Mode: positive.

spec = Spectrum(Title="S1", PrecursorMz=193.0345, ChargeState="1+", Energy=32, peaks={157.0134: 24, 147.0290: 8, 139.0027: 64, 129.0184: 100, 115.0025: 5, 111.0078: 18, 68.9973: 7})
Citric acid, C6H8O7, [M+H]+, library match (level 2). SMILES O=C(O)CC(O)(CC(=O)O)C(=O)O. Retention time: 68 s.
Peaks:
  157.0134: C6H5O5+ (2 H2O lost)
  147.0290: C5H7O5+ (CH2O2 lost)
  129.0184: C5H5O4+ (CH2O2 + H2O lost)
  115.0025: C4H3O4+ (C2H6O3 lost)
  111.0078: C5H3O3+ (CH6O4 lost)
  68.9973: C3HO2+

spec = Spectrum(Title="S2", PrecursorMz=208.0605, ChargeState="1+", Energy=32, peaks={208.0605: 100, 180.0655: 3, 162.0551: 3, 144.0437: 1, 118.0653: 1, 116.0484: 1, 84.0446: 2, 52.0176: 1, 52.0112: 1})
The ion is C10H10NO4+. Retention time: 68 s.
Peaks:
  208.0605: precursor
  180.0655: C9H10NO3+ (CO lost)
  162.0551: C9H8NO2+ (CH2O2 lost)
  144.0437: C9H6NO+ (CH2O2 + H2O lost)
  118.0653: C8H8N+ (C2H2O4 lost)
  84.0446: C4H6NO+
  52.0176: C3H2N+

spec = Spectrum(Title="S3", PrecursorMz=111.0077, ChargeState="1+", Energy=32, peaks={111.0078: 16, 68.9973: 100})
The ion is C5H3O3+. Retention time: 68 s.
Peaks:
  111.0078: precursor
  68.9973: C3HO2+ (C2H2O lost)

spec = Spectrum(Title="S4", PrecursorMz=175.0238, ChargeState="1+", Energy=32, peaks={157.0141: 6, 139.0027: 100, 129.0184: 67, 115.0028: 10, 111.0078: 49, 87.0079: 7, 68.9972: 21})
The ion is C6H7O6+. May be an in-source fragment. Retention time: 68 s.
Peaks:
  157.0141: C6H5O5+ (H2O lost)
  129.0184: C5H5O4+ (CH2O2 lost)
  115.0028: C4H3O4+ (C2H4O2 lost)
  111.0078: C5H3O3+ (CH2O2 + H2O lost)
  87.0079: C3H3O3+ (C3H4O3 lost)
  68.9972: C3HO2+

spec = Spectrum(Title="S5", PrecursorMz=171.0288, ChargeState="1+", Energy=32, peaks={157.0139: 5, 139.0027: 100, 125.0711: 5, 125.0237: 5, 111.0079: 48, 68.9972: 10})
The ion is C7H7O5+. Retention time: 69 s.
Peaks:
  157.0139: C6H5O5+ (CH2 lost)
  125.0237: C6H5O3+ (CH2O2 lost)
  111.0079: C5H3O3+ (C2H4O2 lost)
  68.9972: C3HO2+

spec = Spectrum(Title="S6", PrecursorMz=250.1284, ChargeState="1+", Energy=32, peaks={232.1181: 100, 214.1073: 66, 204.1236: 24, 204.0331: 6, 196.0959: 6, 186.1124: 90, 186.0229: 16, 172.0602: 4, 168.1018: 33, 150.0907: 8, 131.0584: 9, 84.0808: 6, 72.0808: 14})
Ion C10H20NO6+, likely [M+H]+ of C10H19NO6; structure open. Likely class: Carboxylic acids and derivatives. Retention time: 69 s.
Peaks:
  232.1181: C10H18NO5+ (H2O lost)
  214.1073: C10H16NO4+ (2 H2O lost)
  204.1236: C9H18NO4+ (CH2O2 lost)
  186.1124: C9H16NO3+ (CH2O2 + H2O lost)
  172.0602: C7H10NO4+ (C3H10O2 lost)
  168.1018: C9H14NO2+ (CH6O4 lost)
  150.0907: C9H12NO+
  84.0808: C5H10N+
  72.0808: C4H10N+
Chance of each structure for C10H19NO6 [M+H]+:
  CC(C)C(NCC1(O)OCC(O)C1O)C(=O)O (in silico) 0.14
  CC(C)C(NCC(=O)C(O)C(O)CO)C(=O)O 0.13
  O=C(O)CCCCNCC1(O)OCC(O)C1O 0.04
  something else 0.69

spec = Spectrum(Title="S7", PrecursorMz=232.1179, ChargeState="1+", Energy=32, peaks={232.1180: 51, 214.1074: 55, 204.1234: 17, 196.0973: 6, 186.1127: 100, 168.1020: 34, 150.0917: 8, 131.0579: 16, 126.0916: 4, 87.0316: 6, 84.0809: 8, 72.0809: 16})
The ion is C10H18NO5+. Retention time: 69 s.
Peaks:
  232.1180: precursor
  214.1074: C10H16NO4+ (H2O lost)
  204.1234: C9H18NO4+ (CO lost)
  196.0973: C10H14NO3+ (2 H2O lost)
  186.1127: C9H16NO3+ (CH2O2 lost)
  168.1020: C9H14NO2+ (CH2O2 + H2O lost)
  150.0917: C9H12NO+ (CH6O4 lost)
  126.0916: C7H12NO+
  84.0809: C5H10N+
  72.0809: C4H10N+

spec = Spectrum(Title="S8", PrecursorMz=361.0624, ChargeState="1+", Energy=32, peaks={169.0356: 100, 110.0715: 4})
Formula C11H12N4O10 ([M+H]+), rings plus double bonds: 8. No structure assigned. Retention time: 69 s.
Peaks:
  169.0356: C5H5N4O3+
  110.0715: C5H8N3+

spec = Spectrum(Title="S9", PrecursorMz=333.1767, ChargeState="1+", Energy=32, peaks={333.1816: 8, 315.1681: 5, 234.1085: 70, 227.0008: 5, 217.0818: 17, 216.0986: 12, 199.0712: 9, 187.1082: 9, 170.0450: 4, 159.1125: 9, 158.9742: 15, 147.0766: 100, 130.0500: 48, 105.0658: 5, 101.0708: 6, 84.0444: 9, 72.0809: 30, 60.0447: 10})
Ion C13H25N4O6+, likely [M+H]+ of C13H24N4O6; structure open. Likely class: Polypeptides. Retention time: 70 s.
Peaks:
  234.1085: C8H16N3O5+ (C5H9NO lost)
  217.0818: C8H13N2O5+
  216.0986: C8H14N3O4+
  199.0712: C8H11N2O4+
  187.1082: C8H15N2O3+
  170.0450: C7H8NO4+
  159.1125: C7H15N2O2+
  147.0766: C5H11N2O3+
  130.0500: C5H8NO3+
  105.0658: C3H9N2O2+
  101.0708: C4H9N2O+
  84.0444: C4H6NO+
  72.0809: C4H10N+
  60.0447: C2H6NO+
Chance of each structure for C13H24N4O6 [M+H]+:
  Val-Ser-Gln, CC(C)C(N)C(=O)NC(CO)C(=O)NC(CCC(N)=O)C(=O)O 0.43
  something else 0.57

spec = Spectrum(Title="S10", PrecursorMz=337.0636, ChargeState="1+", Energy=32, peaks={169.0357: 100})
The ion is C10H9N8O6+. Retention time: 71 s.
Peaks:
  169.0357: C5H5N4O3+

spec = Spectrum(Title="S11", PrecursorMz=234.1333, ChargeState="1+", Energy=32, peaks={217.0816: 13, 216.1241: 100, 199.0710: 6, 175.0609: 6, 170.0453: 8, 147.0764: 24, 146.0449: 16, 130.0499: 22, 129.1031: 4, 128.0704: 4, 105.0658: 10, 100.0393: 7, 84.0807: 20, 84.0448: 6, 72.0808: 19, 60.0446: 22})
The ion is C10H20NO5+. Retention time: 71 s.
Peaks:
  216.1241: C10H18NO4+ (H2O lost)
  175.0609: C7H11O5+ (C3H9N lost)
  146.0449: C5H8NO4+ (C5H12O lost)
  130.0499: C5H8NO3+
  128.0704: C6H10NO2+
  100.0393: C4H6NO2+
  84.0807: C5H10N+
  84.0448: C4H6NO+
  72.0808: C4H10N+
  60.0446: C2H6NO+

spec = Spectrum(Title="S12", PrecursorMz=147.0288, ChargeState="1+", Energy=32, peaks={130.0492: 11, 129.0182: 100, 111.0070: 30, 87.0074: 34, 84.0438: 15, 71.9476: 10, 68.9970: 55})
The ion is C5H7O5+. May be an in-source fragment. Retention time: 72 s.
Peaks:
  129.0182: C5H5O4+ (H2O lost)
  111.0070: C5H3O3+ (2 H2O lost)
  87.0074: C3H3O3+ (C2H4O2 lost)
  68.9970: C3HO2+ (C2H6O3 lost)

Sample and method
Species: Homo sapiens
Instrument: Thermo Q Exactive HF-X Orbitrap
Run details: clinical group: low semen quality; birth outcome: Not-live birth; material: seminal plasma; seminal quality: LSQ; chromatography: Reversed phase; Acquity UPLC HSS T3 C18 (100 x 2.1mm, 1.8um)
Dataset: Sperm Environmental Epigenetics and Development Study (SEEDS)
